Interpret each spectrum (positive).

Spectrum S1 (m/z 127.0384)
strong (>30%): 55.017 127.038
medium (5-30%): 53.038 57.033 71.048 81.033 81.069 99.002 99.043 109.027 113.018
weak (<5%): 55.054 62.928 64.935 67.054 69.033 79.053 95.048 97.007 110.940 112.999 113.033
Composition C6H7O3+; not identified further. Retention 919 s.
Peak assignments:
- 53.038: C4H5+ loss of C2H2O3
- 55.017: C3H3O+ loss of C3H4O2
- 55.054: C4H7+ loss of C2O3
- 57.033: C3H5O+ loss of C3H2O2
- 69.033: C4H5O+ loss of C2H2O2
- 71.048: C4H7O+ loss of C2O2
- 81.033: C5H5O+ loss of CH2O2
- 99.043: C5H7O2+ loss of CO
- 109.027: C6H5O2+ loss of H2O
- 127.038: C6H7O3+ (precursor)

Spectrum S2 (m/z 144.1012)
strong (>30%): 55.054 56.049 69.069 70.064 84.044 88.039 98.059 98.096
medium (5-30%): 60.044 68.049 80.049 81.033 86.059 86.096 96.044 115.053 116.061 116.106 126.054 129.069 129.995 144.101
Composition C7H14NO2+; not identified further. Retention 919 s.
Peak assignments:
- 55.054: C4H7+ loss of C3H7NO2
- 56.049: C3H6N+ loss of C4H8O2
- 60.044: C2H6NO+ loss of C5H8O
- 68.049: C4H6N+ loss of C3H8O2
- 69.069: C5H9+ loss of C2H5NO2
- 70.064: C4H8N+ loss of C3H6O2
- 80.049: C5H6N+ loss of C2H8O2
- 81.033: C5H5O+ loss of C2H9NO
- 84.044: C4H6NO+ loss of C3H8O
- 86.059: C4H8NO+ loss of C3H6O
- 86.096: C5H12N+ loss of C2H2O2
- 88.039: C3H6NO2+ loss of C4H8
- 96.044: C5H6NO+ loss of C2H8O
- 98.059: C5H8NO+ loss of C2H6O
- 98.096: C6H12N+ loss of CH2O2
- 116.106: C6H14NO+ loss of CO
- 144.101: C7H14NO2+ (precursor)

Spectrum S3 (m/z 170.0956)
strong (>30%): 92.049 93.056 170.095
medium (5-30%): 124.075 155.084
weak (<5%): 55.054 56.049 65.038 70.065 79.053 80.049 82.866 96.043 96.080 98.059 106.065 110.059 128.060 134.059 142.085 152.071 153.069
Composition C12H12N+; not identified further. Likely class: Benzene and substituted derivatives. Retention 919 s.
Peak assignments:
- 56.049: C3H6N+
- 65.038: C5H5+
- 70.065: C4H8N+
- 92.049: C6H6N+ loss of C6H6
- 93.056: C6H7N+•
- 153.069: C12H9+ loss of NH3
- 170.095: C12H12N+ (precursor)

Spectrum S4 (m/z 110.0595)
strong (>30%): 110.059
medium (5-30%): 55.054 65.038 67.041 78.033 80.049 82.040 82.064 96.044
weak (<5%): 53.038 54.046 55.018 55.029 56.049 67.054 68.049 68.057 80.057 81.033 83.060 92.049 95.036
Composition C6H8NO+; not identified further. Retention 920 s.
Peak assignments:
- 53.038: C4H5+ loss of C2H3NO
- 55.018: C3H3O+ loss of C3H5N
- 55.054: C4H7+ loss of C2HNO
- 56.049: C3H6N+ loss of C3H2O
- 65.038: C5H5+ loss of CH3NO
- 67.054: C5H7+ loss of HNCO
- 68.049: C4H6N+ loss of C2H2O
- 78.033: C5H4N+ loss of CH4O
- 80.049: C5H6N+ loss of CH2O
- 81.033: C5H5O+ loss of CH3N
- 82.064: C5H8N+ loss of CO
- 92.049: C6H6N+ loss of H2O
- 95.036: C5H5NO+•
- 96.044: C5H6NO+ loss of CH2
- 110.059: C6H8NO+ (precursor)

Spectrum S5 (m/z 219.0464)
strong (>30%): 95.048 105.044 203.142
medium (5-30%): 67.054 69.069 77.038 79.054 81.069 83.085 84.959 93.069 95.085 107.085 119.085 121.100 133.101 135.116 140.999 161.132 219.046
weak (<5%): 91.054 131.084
Best structure, with high confidence: Diphenylsulfone, O=S(=O)(c1ccccc1)c1ccccc1 (C12H10O2S, [M+H]+). Retention 920 s.
Peak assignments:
- 67.054: C5H7+
- 77.038: C6H5+ phenyl
- 79.054: C6H7+ from *c1ccccc1
- 91.054: C7H7+
- 95.048: C6H7O+
- 119.085: C9H11+ loss of C3O2S
- 140.999: C6H5O2S+ from *S(=O)(=O)c1ccccc1
- 219.046: C12H11O2S+ (precursor)
Structure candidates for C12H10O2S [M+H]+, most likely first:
- Diphenylsulfone, O=S(=O)(c1ccccc1)c1ccccc1 0.94
- not listed 0.06

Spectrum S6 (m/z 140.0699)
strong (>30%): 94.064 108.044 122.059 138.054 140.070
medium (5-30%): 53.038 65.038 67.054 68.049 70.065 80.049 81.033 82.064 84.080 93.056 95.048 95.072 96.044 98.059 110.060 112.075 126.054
Composition C7H10NO2+; not identified further. Retention 921 s.
Peak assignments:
- 53.038: C4H5+ loss of C3H5NO2
- 65.038: C5H5+ loss of C2H5NO2
- 67.054: C5H7+ loss of C2H3NO2
- 68.049: C4H6N+ loss of C3H4O2
- 70.065: C4H8N+ loss of C3H2O2
- 80.049: C5H6N+ loss of C2H4O2
- 81.033: C5H5O+ loss of C2H5NO
- 82.064: C5H8N+ loss of C2H2O2
- 84.080: C5H10N+ loss of C2O2
- 94.064: C6H8N+ loss of CH2O2
- 95.048: C6H7O+ loss of CH3NO
- 96.044: C5H6NO+ loss of C2H4O
- 98.059: C5H8NO+ loss of C2H2O
- 108.044: C6H6NO+ loss of CH4O
- 110.060: C6H8NO+ loss of CH2O
- 112.075: C6H10NO+ loss of CO
- 122.059: C7H8NO+ loss of H2O
- 126.054: C6H8NO2+ loss of CH2
- 140.070: C7H10NO2+ (precursor)

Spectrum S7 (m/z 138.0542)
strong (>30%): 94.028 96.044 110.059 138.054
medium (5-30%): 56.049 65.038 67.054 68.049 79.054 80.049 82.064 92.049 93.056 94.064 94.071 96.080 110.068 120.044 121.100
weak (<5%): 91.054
Composition C7H8NO2+; not identified further. Retention 921 s.
Peak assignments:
- 56.049: C3H6N+ loss of C4H2O2
- 65.038: C5H5+ loss of C2H3NO2
- 67.054: C5H7+ loss of C2HNO2
- 68.049: C4H6N+ loss of C3H2O2
- 79.054: C6H7+ loss of CHNO2
- 80.049: C5H6N+ loss of C2H2O2
- 82.064: C5H8N+ loss of C2O2
- 92.049: C6H6N+ loss of CH2O2
- 93.056: C6H7N+•
- 94.028: C5H4NO+ loss of C2H4O
- 94.064: C6H8N+ loss of CO2
- 96.044: C5H6NO+ loss of C2H2O
- 110.059: C6H8NO+ loss of CO
- 120.044: C7H6NO+ loss of H2O
- 138.054: C7H8NO2+ (precursor)

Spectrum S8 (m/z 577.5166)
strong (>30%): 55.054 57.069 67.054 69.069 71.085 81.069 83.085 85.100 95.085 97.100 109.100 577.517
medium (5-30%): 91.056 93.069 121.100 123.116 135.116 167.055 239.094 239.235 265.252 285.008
Ion formula probably C37H69O4+. Retention 921 s.
Peak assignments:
- 55.054: C4H7+
- 57.069: C4H9+
- 67.054: C5H7+
- 69.069: C5H9+
- 71.085: C5H11+
- 81.069: C6H9+
- 83.085: C6H11+
- 85.100: C6H13+
- 93.069: C7H9+
- 95.085: C7H11+
- 97.100: C7H13+
- 109.100: C8H13+
- 121.100: C9H13+
- 123.116: C9H15+
- 135.116: C10H15+
- 239.235: C16H31O+
- 265.252: C18H33O+
- 577.517: C37H69O4+ (precursor)

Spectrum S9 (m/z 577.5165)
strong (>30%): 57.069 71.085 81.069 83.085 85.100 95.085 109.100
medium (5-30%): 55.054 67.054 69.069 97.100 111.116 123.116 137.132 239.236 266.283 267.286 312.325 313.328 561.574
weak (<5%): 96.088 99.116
Composition C37H69O4+; not identified further. Likely class: Glycerolipids. Retention 924 s.
Peak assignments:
- 55.054: C4H7+
- 57.069: C4H9+
- 67.054: C5H7+
- 69.069: C5H9+
- 71.085: C5H11+
- 81.069: C6H9+
- 83.085: C6H11+
- 85.100: C6H13+
- 95.085: C7H11+
- 97.100: C7H13+
- 99.116: C7H15+
- 109.100: C8H13+
- 111.116: C8H15+
- 123.116: C9H15+
- 137.132: C10H17+
- 239.236: C16H31O+

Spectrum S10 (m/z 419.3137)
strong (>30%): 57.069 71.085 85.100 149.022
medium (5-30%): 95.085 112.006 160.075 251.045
Formula only (level 4): ion C26H43O4+; adduct uncertain. Retention 924 s.
Peak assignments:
- 57.069: C4H9+
- 71.085: C5H11+
- 85.100: C6H13+
- 95.085: C7H11+
- 149.022: C8H5O3+

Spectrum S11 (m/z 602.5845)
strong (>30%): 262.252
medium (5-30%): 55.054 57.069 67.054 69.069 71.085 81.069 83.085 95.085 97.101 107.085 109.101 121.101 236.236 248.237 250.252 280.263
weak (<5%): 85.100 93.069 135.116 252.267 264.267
Composition C40H76NO2+; not identified further. Likely class: Fatty Acyls. Retention 926 s.
Peak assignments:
- 55.054: C4H7+
- 57.069: C4H9+
- 67.054: C5H7+
- 69.069: C5H9+
- 71.085: C5H11+
- 81.069: C6H9+
- 83.085: C6H11+
- 93.069: C7H9+
- 95.085: C7H11+
- 97.101: C7H13+
- 107.085: C8H11+
- 109.101: C8H13+
- 121.101: C9H13+
- 135.116: C10H15+
- 236.236: C16H30N+
- 250.252: C17H32N+
- 252.267: C17H34N+
- 262.252: C18H32N+
- 264.267: C18H34N+

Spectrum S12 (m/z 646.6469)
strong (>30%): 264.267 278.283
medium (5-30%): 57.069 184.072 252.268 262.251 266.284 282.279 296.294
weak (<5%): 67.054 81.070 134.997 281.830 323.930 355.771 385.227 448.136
Lipid: Cer 43:1;O2 (C43H85NO3, [M+H-H2O]+). Retention 926 s.
Peak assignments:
- 57.069: C4H9+
- 81.070: C6H9+
- 262.251: C18H32N+
- 264.267: C18H34N+
- 278.283: C19H36N+
- 296.294: C19H38NO+

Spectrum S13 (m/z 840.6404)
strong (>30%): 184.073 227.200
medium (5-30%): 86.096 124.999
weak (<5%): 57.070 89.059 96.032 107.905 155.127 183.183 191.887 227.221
phosphatidylcholine; PC 40:3; C48H90NO8P; [M+H]+. Retention 926 s.
Peak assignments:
- 86.096: C5H12N+
- 124.999: C2H6O4P+
- 184.073: C5H15NO4P+
- 227.200: C14H27O2+

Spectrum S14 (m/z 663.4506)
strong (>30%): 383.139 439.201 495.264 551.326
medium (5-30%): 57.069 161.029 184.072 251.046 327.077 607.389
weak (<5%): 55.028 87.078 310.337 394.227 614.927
Unknown. Retention 928 s.

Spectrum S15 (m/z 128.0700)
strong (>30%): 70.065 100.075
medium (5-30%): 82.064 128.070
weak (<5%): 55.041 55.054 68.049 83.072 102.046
Composition C6H10NO2+; not identified further. Retention 928 s.
Peak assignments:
- 55.054: C4H7+ loss of C2H3NO2
- 70.065: C4H8N+ loss of C2H2O2
- 82.064: C5H8N+ loss of CH2O2
- 100.075: C5H10NO+ loss of CO
- 128.070: C6H10NO2+ (precursor)
Structure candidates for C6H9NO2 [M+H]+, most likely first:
- 5,6,7,7a-tetrahydro-3H-pyrrolo[1,2-c][1,3]oxazol-1-one, O=C1OCN2CCCC12 0.21
- not listed 0.79

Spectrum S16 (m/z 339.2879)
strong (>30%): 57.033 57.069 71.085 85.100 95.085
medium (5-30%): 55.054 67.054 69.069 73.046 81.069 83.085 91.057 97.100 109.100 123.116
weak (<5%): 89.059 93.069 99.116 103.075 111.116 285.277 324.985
Composition C21H39O3+; not identified further. Retention 928 s.
Peak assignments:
- 55.054: C4H7+
- 57.033: C3H5O+
- 57.069: C4H9+
- 67.054: C5H7+
- 69.069: C5H9+
- 71.085: C5H11+
- 81.069: C6H9+
- 83.085: C6H11+
- 85.100: C6H13+
- 95.085: C7H11+
- 97.100: C7H13+
- 103.075: C5H11O2+
- 109.100: C8H13+
- 111.116: C8H15+
- 123.116: C9H15+
- 285.277: C18H37O2+ loss of C3H2O

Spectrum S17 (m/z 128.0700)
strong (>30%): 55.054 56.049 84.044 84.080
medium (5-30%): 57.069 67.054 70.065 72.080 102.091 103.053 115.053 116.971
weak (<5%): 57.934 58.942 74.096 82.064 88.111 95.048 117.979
Composition C6H10NO2+; not identified further. Retention 928 s.
Peak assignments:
- 55.054: C4H7+ loss of C2H3NO2
- 56.049: C3H6N+ loss of C3H4O2
- 57.069: C4H9+ loss of C2HNO2
- 67.054: C5H7+ loss of CH3NO2
- 70.065: C4H8N+ loss of C2H2O2
- 72.080: C4H10N+ loss of C2O2
- 82.064: C5H8N+ loss of CH2O2
- 84.044: C4H6NO+ loss of C2H4O
- 84.080: C5H10N+ loss of CO2

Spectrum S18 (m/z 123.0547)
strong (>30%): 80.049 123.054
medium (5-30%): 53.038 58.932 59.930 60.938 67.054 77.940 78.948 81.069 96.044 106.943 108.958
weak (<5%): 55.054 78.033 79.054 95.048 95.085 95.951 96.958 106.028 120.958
Best structure, with high confidence: Nicotinamide, NC(=O)c1cccnc1 (C6H6N2O, [M+H]+). Likely class: Pyridines and derivatives. Retention 930 s.
Peak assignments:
- 53.038: C4H5+ loss of C2H2N2O
- 67.054: C5H7+ loss of CN2O
- 80.049: C5H6N+ loss of HNCO
- 96.044: C5H6NO+ loss of HCN
- 123.054: C6H7N2O+ (precursor)
Structure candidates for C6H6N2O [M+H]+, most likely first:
- Nicotinamide, NC(=O)c1cccnc1 0.96
- not listed 0.04

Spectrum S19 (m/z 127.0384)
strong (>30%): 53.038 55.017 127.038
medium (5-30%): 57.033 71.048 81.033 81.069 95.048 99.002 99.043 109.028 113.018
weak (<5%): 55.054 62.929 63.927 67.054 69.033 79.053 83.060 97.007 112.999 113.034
Composition C6H7O3+; not identified further. Retention 930 s.
Peak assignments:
- 53.038: C4H5+ loss of C2H2O3
- 55.017: C3H3O+ loss of C3H4O2
- 55.054: C4H7+ loss of C2O3
- 57.033: C3H5O+ loss of C3H2O2
- 69.033: C4H5O+ loss of C2H2O2
- 71.048: C4H7O+ loss of C2O2
- 81.033: C5H5O+ loss of CH2O2
- 99.043: C5H7O2+ loss of CO
- 109.028: C6H5O2+ loss of H2O
- 127.038: C6H7O3+ (precursor)

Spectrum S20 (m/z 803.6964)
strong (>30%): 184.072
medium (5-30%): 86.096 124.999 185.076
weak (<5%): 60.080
Lipid: SM 41:0;O2 (C46H95N2O6P, [M+H]+). Retention 931 s.
Peak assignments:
- 86.096: C5H12N+
- 124.999: C2H6O4P+
- 184.072: C5H15NO4P+

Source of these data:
Sample origin: Homo sapiens
Instrument: Orbitrap Fusion Lumos
Preparation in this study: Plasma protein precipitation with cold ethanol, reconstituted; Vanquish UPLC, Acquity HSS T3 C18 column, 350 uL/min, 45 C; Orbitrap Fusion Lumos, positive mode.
Group: suite 1 material A
Method: C18 HSS T3, positive mode
Material: plasma (NIST RM 8231 suite)
Extract: cold ethanol protein precipitation
Dataset: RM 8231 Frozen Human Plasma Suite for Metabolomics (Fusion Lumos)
